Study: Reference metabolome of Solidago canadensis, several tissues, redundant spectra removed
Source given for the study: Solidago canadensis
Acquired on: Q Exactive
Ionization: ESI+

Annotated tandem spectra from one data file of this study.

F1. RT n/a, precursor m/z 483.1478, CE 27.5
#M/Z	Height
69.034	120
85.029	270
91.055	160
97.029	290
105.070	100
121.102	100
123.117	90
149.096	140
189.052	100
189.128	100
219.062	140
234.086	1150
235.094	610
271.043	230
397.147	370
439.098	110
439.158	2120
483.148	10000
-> C20H28NaO12+; most likely C20H28O12 as [M+Na]+. No structure assigned. Estimated probability 0.94.
Peak assignments: 69.034: C4H5O+; 85.029: C4H5O2+; 91.055: C7H7+; 97.029: C5H5O2+; 105.070: C8H9+; 121.102: C9H13+; 123.117: C9H15+; 149.096: C10H13O+; 189.052: C9H10NaO3+; 189.128: C13H17O+; 219.062: C10H12NaO4+; 234.086: C11H15NaO4+•; 235.094: C11H16NaO4+; 271.043: C9H12NaO8+; 397.147: C17H26NaO9+ (C3H2O3 lost); 439.158: C19H28NaO10+ (CO2 lost); 483.148: precursor
Structure candidates for C20H28O12 [M+Na]+, most likely first: COc1cc(CCCO)cc(OC)c1OC1OC(COC(=O)CC(=O)O)C(O)C(O)C1O (in silico) 15%; not listed 85%

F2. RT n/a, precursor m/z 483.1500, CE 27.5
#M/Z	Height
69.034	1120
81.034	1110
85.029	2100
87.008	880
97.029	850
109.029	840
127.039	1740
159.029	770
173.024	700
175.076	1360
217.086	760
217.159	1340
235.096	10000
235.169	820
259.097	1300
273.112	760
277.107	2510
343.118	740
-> Level 4: C22H26O12 | [M+H]+.
Peak assignments: 69.034: C4H5O+; 81.034: C5H5O+; 85.029: C4H5O2+; 87.008: C3H3O3+; 97.029: C5H5O2+; 109.029: C6H5O2+; 127.039: C6H7O3+; 159.029: C6H7O5+; 175.076: C11H11O2+; 217.086: C13H13O3+; 217.159: C15H21O+; 235.096: C13H15O4+; 235.169: C15H23O2+; 259.097: C15H15O4+; 273.112: C16H17O4+; 277.107: C15H17O5+; 343.118: C19H19O6+

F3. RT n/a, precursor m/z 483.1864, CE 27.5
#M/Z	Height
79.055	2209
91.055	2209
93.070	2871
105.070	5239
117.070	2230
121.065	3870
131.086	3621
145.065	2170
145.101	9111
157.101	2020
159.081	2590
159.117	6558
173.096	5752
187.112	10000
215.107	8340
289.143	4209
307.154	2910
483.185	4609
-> The ion is C23H31O11+. Estimated probability 0.96.
Peak assignments: 79.055: C6H7+; 91.055: C7H7+; 93.070: C7H9+; 105.070: C8H9+; 117.070: C9H9+; 121.065: C8H9O+; 131.086: C10H11+; 145.065: C10H9O+; 145.101: C11H13+; 157.101: C12H13+; 159.081: C11H11O+; 159.117: C12H15+; 173.096: C12H13O+; 187.112: C13H15O+; 215.107: C14H15O2+; 289.143: C17H21O4+; 307.154: C17H23O5+; 483.185: precursor

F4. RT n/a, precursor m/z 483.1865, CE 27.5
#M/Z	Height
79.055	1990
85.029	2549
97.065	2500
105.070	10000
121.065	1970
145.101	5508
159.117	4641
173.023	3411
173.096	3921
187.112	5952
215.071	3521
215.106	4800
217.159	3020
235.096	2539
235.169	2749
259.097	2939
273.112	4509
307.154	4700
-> The ion is C23H31O11+. Estimated probability 0.96.
Peak assignments: 79.055: C6H7+; 85.029: C4H5O2+; 97.065: C6H9O+; 105.070: C8H9+; 121.065: C8H9O+; 145.101: C11H13+; 159.117: C12H15+; 173.096: C12H13O+; 187.112: C13H15O+; 215.071: C13H11O3+; 215.106: C14H15O2+; 217.159: C15H21O+; 235.096: C13H15O4+; 235.169: C15H23O2+; 259.097: C15H15O4+; 273.112: C16H17O4+; 307.154: C17H23O5+

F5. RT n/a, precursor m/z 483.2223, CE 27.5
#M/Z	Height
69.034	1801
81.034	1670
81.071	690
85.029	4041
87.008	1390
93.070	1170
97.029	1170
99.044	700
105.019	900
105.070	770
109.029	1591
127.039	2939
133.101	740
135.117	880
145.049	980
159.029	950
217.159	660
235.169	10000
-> The ion is C24H35O10+. Likely class: Prenol lipids. Estimated probability 0.99.
Peak assignments: 69.034: C4H5O+; 81.034: C5H5O+; 81.071: C6H9+; 85.029: C4H5O2+; 87.008: C3H3O3+; 93.070: C7H9+; 97.029: C5H5O2+; 99.044: C5H7O2+; 105.019: C3H5O4+; 105.070: C8H9+; 109.029: C6H5O2+; 127.039: C6H7O3+; 133.101: C10H13+; 135.117: C10H15+; 145.049: C6H9O4+; 159.029: C6H7O5+; 217.159: C15H21O+; 235.169: C15H23O2+

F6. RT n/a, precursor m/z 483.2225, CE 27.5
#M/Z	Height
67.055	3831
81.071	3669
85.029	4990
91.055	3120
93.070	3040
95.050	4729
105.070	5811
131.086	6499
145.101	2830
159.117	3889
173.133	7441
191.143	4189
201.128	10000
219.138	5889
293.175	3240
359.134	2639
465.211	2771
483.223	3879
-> Ion formula probably C24H35O10+. Estimated probability 0.63.
Peak assignments: 67.055: C5H7+; 81.071: C6H9+; 85.029: C4H5O2+; 91.055: C7H7+; 93.070: C7H9+; 95.050: C6H7O+; 105.070: C8H9+; 131.086: C10H11+; 145.101: C11H13+; 159.117: C12H15+; 173.133: C13H17+; 191.143: C13H19O+; 201.128: C14H17O+; 219.138: C14H19O2+; 293.175: C17H25O4+; 359.134: C16H23O9+; 483.223: precursor

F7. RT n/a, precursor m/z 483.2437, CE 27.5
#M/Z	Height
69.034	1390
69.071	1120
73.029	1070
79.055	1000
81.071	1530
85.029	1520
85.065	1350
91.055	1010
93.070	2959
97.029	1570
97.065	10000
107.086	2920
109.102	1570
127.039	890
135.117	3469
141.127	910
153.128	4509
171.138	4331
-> The ion is C21H39O12+. Estimated probability 0.98.
Peak assignments: 69.034: C4H5O+; 69.071: C5H9+; 73.029: C3H5O2+; 79.055: C6H7+; 81.071: C6H9+; 85.029: C4H5O2+; 85.065: C5H9O+; 91.055: C7H7+; 93.070: C7H9+; 97.029: C5H5O2+; 97.065: C6H9O+; 107.086: C8H11+; 109.102: C8H13+; 127.039: C6H7O3+; 135.117: C10H15+; 141.127: C9H17O+; 153.128: C10H17O+; 171.138: C10H19O2+

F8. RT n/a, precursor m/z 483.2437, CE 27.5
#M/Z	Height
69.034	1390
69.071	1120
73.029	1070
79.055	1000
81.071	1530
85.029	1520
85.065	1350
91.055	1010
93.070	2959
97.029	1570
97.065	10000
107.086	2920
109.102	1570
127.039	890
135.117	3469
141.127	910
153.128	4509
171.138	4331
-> The ion is C21H39O12+. Estimated probability 0.98.
Peak assignments: 69.034: C4H5O+; 69.071: C5H9+; 73.029: C3H5O2+; 79.055: C6H7+; 81.071: C6H9+; 85.029: C4H5O2+; 85.065: C5H9O+; 91.055: C7H7+; 93.070: C7H9+; 97.029: C5H5O2+; 97.065: C6H9O+; 107.086: C8H11+; 109.102: C8H13+; 127.039: C6H7O3+; 135.117: C10H15+; 141.127: C9H17O+; 153.128: C10H17O+; 171.138: C10H19O2+

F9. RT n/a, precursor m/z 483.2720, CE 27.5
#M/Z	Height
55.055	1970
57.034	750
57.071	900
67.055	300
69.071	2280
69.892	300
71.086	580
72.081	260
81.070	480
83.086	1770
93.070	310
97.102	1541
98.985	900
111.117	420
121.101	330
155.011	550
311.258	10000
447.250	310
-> C22H44O9P+; most likely C22H43O9P as [M+H]+. No structure assigned. Likely class: Glycerophospholipids. Estimated probability 0.98.
Peak assignments: 55.055: C4H7+; 57.034: C3H5O+; 57.071: C4H9+; 69.071: C5H9+; 71.086: C5H11+; 81.070: C6H9+; 83.086: C6H11+; 97.102: C7H13+; 98.985: H4O4P+; 111.117: C8H15+; 155.011: C3H8O5P+; 311.258: C19H35O3+

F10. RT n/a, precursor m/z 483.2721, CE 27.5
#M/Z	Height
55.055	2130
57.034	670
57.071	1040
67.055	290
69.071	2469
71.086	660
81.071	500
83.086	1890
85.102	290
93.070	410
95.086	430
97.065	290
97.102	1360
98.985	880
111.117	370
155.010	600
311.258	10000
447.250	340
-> C22H44O9P+; most likely C22H43O9P as [M+H]+. No structure assigned. Likely class: Glycerophospholipids. Estimated probability 0.98.
Peak assignments: 55.055: C4H7+; 57.034: C3H5O+; 57.071: C4H9+; 69.071: C5H9+; 71.086: C5H11+; 81.071: C6H9+; 83.086: C6H11+; 93.070: C7H9+; 95.086: C7H11+; 97.102: C7H13+; 98.985: H4O4P+; 155.010: C3H8O5P+; 311.258: C19H35O3+

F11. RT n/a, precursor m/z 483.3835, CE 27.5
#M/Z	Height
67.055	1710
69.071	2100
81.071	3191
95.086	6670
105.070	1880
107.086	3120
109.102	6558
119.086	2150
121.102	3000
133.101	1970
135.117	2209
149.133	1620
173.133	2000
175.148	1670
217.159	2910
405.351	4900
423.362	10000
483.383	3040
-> C32H51O3+; most likely C32H50O3 as [M+H]+. No structure assigned. Likely class: Prenol lipids. Estimated probability 0.75.
Peak assignments: 67.055: C5H7+; 69.071: C5H9+; 81.071: C6H9+; 95.086: C7H11+; 105.070: C8H9+; 107.086: C8H11+; 109.102: C8H13+; 119.086: C9H11+; 121.102: C9H13+; 133.101: C10H13+; 135.117: C10H15+; 149.133: C11H17+; 173.133: C13H17+; 175.148: C13H19+; 217.159: C15H21O+; 405.351: C30H45+ (C2H6O3 lost); 423.362: C30H47O+ (C2H4O2 lost); 483.383: precursor

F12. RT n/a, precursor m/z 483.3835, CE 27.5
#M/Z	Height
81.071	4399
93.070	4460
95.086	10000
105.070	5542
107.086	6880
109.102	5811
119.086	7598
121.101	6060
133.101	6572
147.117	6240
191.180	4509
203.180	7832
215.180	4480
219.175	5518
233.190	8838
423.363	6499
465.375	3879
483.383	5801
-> C32H51O3+; most likely C32H50O3 as [M+H]+. No structure assigned. Likely class: Prenol lipids. Estimated probability 0.75.
Peak assignments: 81.071: C6H9+; 93.070: C7H9+; 95.086: C7H11+; 105.070: C8H9+; 107.086: C8H11+; 109.102: C8H13+; 119.086: C9H11+; 121.101: C9H13+; 133.101: C10H13+; 147.117: C11H15+; 191.180: C14H23+; 203.180: C15H23+; 215.180: C16H23+; 219.175: C15H23O+; 233.190: C16H25O+; 423.363: C30H47O+ (C2H4O2 lost); 465.375: C32H49O2+ (H2O lost); 483.383: precursor

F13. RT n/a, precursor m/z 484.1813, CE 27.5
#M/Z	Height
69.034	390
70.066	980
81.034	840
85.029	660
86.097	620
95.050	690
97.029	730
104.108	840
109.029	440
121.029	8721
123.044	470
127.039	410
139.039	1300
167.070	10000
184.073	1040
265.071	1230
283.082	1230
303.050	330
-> C22H30NO11+; most likely C22H26O11 as [M+NH4]+. No structure assigned. Estimated probability 0.99.
Peak assignments: 81.034: C5H5O+; 85.029: C4H5O2+; 95.050: C6H7O+; 97.029: C5H5O2+; 109.029: C6H5O2+; 121.029: C7H5O2+; 123.044: C7H7O2+; 127.039: C6H7O3+; 139.039: C7H7O3+; 167.070: C9H11O3+; 184.073: C9H12O4+•; 265.071: C13H13O6+; 283.082: C13H15O7+
Structure candidates for C22H26O11 [M+NH4]+, most likely first: COc1cc(CO)cc(OC)c1OC1OC(COC(=O)c2ccc(O)cc2)C(O)C(O)C1O (in silico) 13%; not listed 87%

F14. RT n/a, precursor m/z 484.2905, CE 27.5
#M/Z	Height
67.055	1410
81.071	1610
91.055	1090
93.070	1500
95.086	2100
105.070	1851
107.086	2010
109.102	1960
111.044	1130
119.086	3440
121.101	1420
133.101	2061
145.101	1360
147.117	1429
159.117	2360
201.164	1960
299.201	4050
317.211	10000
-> C25H42NO8+; most likely C25H38O8 as [M+NH4]+. No structure assigned. Estimated probability 0.98.
Peak assignments: 67.055: C5H7+; 81.071: C6H9+; 91.055: C7H7+; 93.070: C7H9+; 95.086: C7H11+; 105.070: C8H9+; 107.086: C8H11+; 109.102: C8H13+; 111.044: C6H7O2+; 119.086: C9H11+; 121.101: C9H13+; 133.101: C10H13+; 145.101: C11H13+; 147.117: C11H15+; 159.117: C12H15+; 201.164: C15H21+; 317.211: C20H29O3+

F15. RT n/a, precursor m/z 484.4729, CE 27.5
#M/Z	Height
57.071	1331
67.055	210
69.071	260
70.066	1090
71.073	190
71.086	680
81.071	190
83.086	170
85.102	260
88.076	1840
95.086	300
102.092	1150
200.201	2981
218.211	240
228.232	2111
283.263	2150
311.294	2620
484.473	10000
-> The ion is C30H62NO3+. Estimated probability 0.97.
Peak assignments: 57.071: C4H9+; 67.055: C5H7+; 69.071: C5H9+; 71.086: C5H11+; 81.071: C6H9+; 83.086: C6H11+; 85.102: C6H13+; 95.086: C7H11+; 200.201: C12H26NO+; 218.211: C12H28NO2+; 228.232: C14H30NO+; 283.263: C18H35O2+; 311.294: C20H39O2+; 484.473: precursor

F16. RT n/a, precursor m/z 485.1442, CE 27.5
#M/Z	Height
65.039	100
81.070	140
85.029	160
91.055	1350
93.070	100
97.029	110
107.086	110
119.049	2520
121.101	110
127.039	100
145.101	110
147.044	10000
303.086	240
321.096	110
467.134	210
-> The ion is C25H25O10+. Estimated probability 0.98.
Peak assignments: 91.055: C7H7+; 119.049: C8H7O+; 147.044: C9H7O2+

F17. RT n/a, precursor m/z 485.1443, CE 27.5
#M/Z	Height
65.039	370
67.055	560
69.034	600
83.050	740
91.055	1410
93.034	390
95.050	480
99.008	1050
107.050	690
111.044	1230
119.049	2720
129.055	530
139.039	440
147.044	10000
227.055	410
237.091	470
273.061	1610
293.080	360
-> The ion is C25H25O10+. Estimated probability 0.98.
Peak assignments: 67.055: C5H7+; 69.034: C4H5O+; 83.050: C5H7O+; 91.055: C7H7+; 95.050: C6H7O+; 99.008: C4H3O3+; 107.050: C7H7O+; 111.044: C6H7O2+; 119.049: C8H7O+; 129.055: C6H9O3+; 139.039: C7H7O3+; 147.044: C9H7O2+; 227.055: C10H11O6+; 237.091: C16H13O2+; 273.061: C11H13O8+

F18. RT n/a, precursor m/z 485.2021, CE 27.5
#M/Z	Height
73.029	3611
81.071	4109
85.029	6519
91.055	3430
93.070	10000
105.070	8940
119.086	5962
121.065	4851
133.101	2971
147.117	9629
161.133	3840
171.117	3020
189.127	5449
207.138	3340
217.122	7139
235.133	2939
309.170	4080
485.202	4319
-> Ion formula probably C23H33O11+. Estimated probability 0.78.
Peak assignments: 73.029: C3H5O2+; 81.071: C6H9+; 85.029: C4H5O2+; 91.055: C7H7+; 93.070: C7H9+; 105.070: C8H9+; 119.086: C9H11+; 121.065: C8H9O+; 133.101: C10H13+; 147.117: C11H15+; 161.133: C12H17+; 171.117: C13H15+; 189.127: C13H17O+; 207.138: C13H19O2+; 217.122: C14H17O2+; 235.133: C14H19O3+; 309.170: C17H25O5+; 485.202: precursor

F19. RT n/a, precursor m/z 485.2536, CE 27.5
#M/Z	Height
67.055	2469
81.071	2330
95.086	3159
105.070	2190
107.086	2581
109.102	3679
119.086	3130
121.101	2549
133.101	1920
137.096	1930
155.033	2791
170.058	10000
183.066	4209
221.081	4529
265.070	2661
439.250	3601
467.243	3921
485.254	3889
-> The ion is C28H37O7+. Estimated probability 0.98.
Peak assignments: 67.055: C5H7+; 81.071: C6H9+; 95.086: C7H11+; 105.070: C8H9+; 107.086: C8H11+; 109.102: C8H13+; 119.086: C9H11+; 121.101: C9H13+; 133.101: C10H13+; 137.096: C9H13O+; 155.033: C7H7O4+; 170.058: C8H10O4+•; 183.066: C9H11O4+; 221.081: C12H13O4+; 439.250: C27H35O5+ (CH2O2 lost); 467.243: C28H35O6+ (H2O lost); 485.254: precursor

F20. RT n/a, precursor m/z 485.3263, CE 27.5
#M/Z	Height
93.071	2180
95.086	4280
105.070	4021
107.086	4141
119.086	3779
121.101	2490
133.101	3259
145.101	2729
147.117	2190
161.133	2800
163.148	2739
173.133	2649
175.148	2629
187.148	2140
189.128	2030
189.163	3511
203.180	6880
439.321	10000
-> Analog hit: Asiatic Acid | CC1CCC2(C(=O)O)CCC3(C)C(=CCC4C5(C)CC(O)C(O)C(C)(CO)C5CCC43C)C2C1C | [M+H-H2O]+ | delta +13.9793 | +O -H2. Ion formula C30H45O5+. Suggests CH2 oxidized to a carbonyl. The formula is firmer than the structure.
Peak assignments: 93.071: C7H9+; 95.086: C7H11+; 105.070: C8H9+; 107.086: C8H11+; 119.086: C9H11+; 121.101: C9H13+; 133.101: C10H13+; 145.101: C11H13+; 147.117: C11H15+; 161.133: C12H17+; 163.148: C12H19+; 173.133: C13H17+; 175.148: C13H19+; 187.148: C14H19+; 189.128: C13H17O+; 189.163: C14H21+; 203.180: C15H23+; 439.321: C29H43O3+ (CH2O2 lost)

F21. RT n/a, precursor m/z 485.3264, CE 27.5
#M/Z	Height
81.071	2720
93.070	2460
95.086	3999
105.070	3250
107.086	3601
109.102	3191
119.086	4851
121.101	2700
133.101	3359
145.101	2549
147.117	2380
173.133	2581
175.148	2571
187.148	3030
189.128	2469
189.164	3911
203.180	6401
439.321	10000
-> Level 3: related to the [M+H-H2O]+ ion of Asiatic Acid, CC1CCC2(C(=O)O)CCC3(C)C(=CCC4C5(C)CC(O)C(O)C(C)(CO)C5CCC43C)C2C1C, with +O -H2 (+13.9793 Da). Ion formula C30H45O5+. Suggests CH2 oxidized to a carbonyl. The link is tentative.
Peak assignments: 81.071: C6H9+; 93.070: C7H9+; 95.086: C7H11+; 105.070: C8H9+; 107.086: C8H11+; 109.102: C8H13+; 119.086: C9H11+; 121.101: C9H13+; 133.101: C10H13+; 145.101: C11H13+; 147.117: C11H15+; 173.133: C13H17+; 175.148: C13H19+; 187.148: C14H19+; 189.128: C13H17O+; 189.164: C14H21+; 203.180: C15H23+; 439.321: C29H43O3+ (CH2O2 lost)

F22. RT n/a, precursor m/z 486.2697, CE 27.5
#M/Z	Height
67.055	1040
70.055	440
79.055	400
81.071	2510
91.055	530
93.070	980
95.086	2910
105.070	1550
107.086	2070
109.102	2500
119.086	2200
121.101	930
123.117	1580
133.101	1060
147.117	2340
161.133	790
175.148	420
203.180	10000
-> C24H40NO9+; most likely C24H36O9 as [M+NH4]+. No structure assigned. Likely class: Prenol lipids. Estimated probability 0.99.
Peak assignments: 67.055: C5H7+; 79.055: C6H7+; 81.071: C6H9+; 91.055: C7H7+; 93.070: C7H9+; 95.086: C7H11+; 105.070: C8H9+; 107.086: C8H11+; 109.102: C8H13+; 119.086: C9H11+; 121.101: C9H13+; 123.117: C9H15+; 133.101: C10H13+; 147.117: C11H15+; 161.133: C12H17+; 175.148: C13H19+; 203.180: C15H23+

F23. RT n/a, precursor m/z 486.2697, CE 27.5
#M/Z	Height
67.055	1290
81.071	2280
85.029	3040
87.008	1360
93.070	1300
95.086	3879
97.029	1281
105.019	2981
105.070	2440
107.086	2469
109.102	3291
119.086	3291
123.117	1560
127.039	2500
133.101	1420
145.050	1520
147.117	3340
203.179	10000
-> C24H40NO9+; most likely C24H36O9 as [M+NH4]+. No structure assigned. Likely class: Prenol lipids. Estimated probability 0.98.
Peak assignments: 67.055: C5H7+; 81.071: C6H9+; 85.029: C4H5O2+; 87.008: C3H3O3+; 93.070: C7H9+; 95.086: C7H11+; 97.029: C5H5O2+; 105.019: C3H5O4+; 105.070: C8H9+; 107.086: C8H11+; 109.102: C8H13+; 119.086: C9H11+; 123.117: C9H15+; 127.039: C6H7O3+; 133.101: C10H13+; 145.050: C6H9O4+; 147.117: C11H15+; 203.179: C15H23+

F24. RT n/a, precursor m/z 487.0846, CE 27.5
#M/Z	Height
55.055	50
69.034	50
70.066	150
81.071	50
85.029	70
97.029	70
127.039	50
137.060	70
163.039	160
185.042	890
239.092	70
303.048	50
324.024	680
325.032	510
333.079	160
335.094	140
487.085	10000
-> Formula only (level 4): C21H20O12, [M+Na]+.
Peak assignments: 55.055: C4H7+; 69.034: C4H5O+; 81.071: C6H9+; 85.029: C4H5O2+; 97.029: C5H5O2+; 127.039: C6H7O3+; 137.060: C8H9O2+; 163.039: C9H7O3+; 185.042: C6H10NaO5+; 239.092: C12H15O5+; 303.048: C13H12NaO7+; 324.024: C15H9NaO7+•; 325.032: C15H10NaO7+; 487.085: precursor

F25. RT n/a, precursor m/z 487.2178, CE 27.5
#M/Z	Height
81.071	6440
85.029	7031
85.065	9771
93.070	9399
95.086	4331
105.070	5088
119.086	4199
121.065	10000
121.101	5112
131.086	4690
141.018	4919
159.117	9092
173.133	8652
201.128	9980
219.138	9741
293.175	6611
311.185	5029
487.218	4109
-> The ion is C23H35O11+. Estimated probability 0.96.
Peak assignments: 81.071: C6H9+; 85.029: C4H5O2+; 85.065: C5H9O+; 93.070: C7H9+; 95.086: C7H11+; 105.070: C8H9+; 119.086: C9H11+; 121.065: C8H9O+; 121.101: C9H13+; 131.086: C10H11+; 141.018: C6H5O4+; 159.117: C12H15+; 173.133: C13H17+; 201.128: C14H17O+; 219.138: C14H19O2+; 293.175: C17H25O4+; 311.185: C17H27O5+; 487.218: precursor

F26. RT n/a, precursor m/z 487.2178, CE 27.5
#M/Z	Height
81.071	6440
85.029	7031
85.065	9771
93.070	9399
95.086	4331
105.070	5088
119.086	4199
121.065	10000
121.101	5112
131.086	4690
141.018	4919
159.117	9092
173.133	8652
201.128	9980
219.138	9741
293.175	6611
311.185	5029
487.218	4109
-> The ion is C23H35O11+. Estimated probability 0.96.
Peak assignments: 81.071: C6H9+; 85.029: C4H5O2+; 85.065: C5H9O+; 93.070: C7H9+; 95.086: C7H11+; 105.070: C8H9+; 119.086: C9H11+; 121.065: C8H9O+; 121.101: C9H13+; 131.086: C10H11+; 141.018: C6H5O4+; 159.117: C12H15+; 173.133: C13H17+; 201.128: C14H17O+; 219.138: C14H19O2+; 293.175: C17H25O4+; 311.185: C17H27O5+; 487.218: precursor

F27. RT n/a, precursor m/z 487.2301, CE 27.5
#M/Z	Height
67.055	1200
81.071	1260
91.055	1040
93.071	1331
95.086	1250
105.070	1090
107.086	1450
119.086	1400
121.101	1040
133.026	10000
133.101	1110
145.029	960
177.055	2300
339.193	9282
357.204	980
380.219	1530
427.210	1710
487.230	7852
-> C25H36NaO8+; most likely C25H36O8 as [M+Na]+. No structure assigned. Estimated probability 0.97.
Peak assignments: 67.055: C5H7+; 81.071: C6H9+; 91.055: C7H7+; 93.071: C7H9+; 95.086: C7H11+; 105.070: C8H9+; 107.086: C8H11+; 119.086: C9H11+; 121.101: C9H13+; 133.026: C6H6NaO2+; 133.101: C10H13+; 145.029: C9H5O2+; 177.055: C10H9O3+; 339.193: C20H28NaO3+; 357.204: C20H30NaO4+; 427.210: C23H32NaO6+ (C2H4O2 lost); 487.230: precursor

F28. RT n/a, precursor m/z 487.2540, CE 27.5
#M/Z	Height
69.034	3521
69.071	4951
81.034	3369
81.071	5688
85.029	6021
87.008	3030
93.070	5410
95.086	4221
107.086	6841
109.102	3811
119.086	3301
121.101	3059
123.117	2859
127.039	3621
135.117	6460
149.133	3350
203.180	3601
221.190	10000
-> The ion is C24H39O10+. Estimated probability 0.95.
Peak assignments: 69.034: C4H5O+; 69.071: C5H9+; 81.034: C5H5O+; 81.071: C6H9+; 85.029: C4H5O2+; 87.008: C3H3O3+; 93.070: C7H9+; 95.086: C7H11+; 107.086: C8H11+; 109.102: C8H13+; 119.086: C9H11+; 121.101: C9H13+; 123.117: C9H15+; 127.039: C6H7O3+; 135.117: C10H15+; 149.133: C11H17+; 203.180: C15H23+; 221.190: C15H25O+

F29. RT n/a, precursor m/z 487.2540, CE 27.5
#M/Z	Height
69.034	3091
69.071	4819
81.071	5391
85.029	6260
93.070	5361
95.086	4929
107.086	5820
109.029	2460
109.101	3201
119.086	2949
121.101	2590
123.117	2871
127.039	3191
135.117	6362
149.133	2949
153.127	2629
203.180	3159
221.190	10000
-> The ion is C24H39O10+. Estimated probability 0.94.
Peak assignments: 69.034: C4H5O+; 69.071: C5H9+; 81.071: C6H9+; 85.029: C4H5O2+; 93.070: C7H9+; 95.086: C7H11+; 107.086: C8H11+; 109.029: C6H5O2+; 109.101: C8H13+; 119.086: C9H11+; 121.101: C9H13+; 123.117: C9H15+; 127.039: C6H7O3+; 135.117: C10H15+; 149.133: C11H17+; 153.127: C10H17O+; 203.180: C15H23+; 221.190: C15H25O+
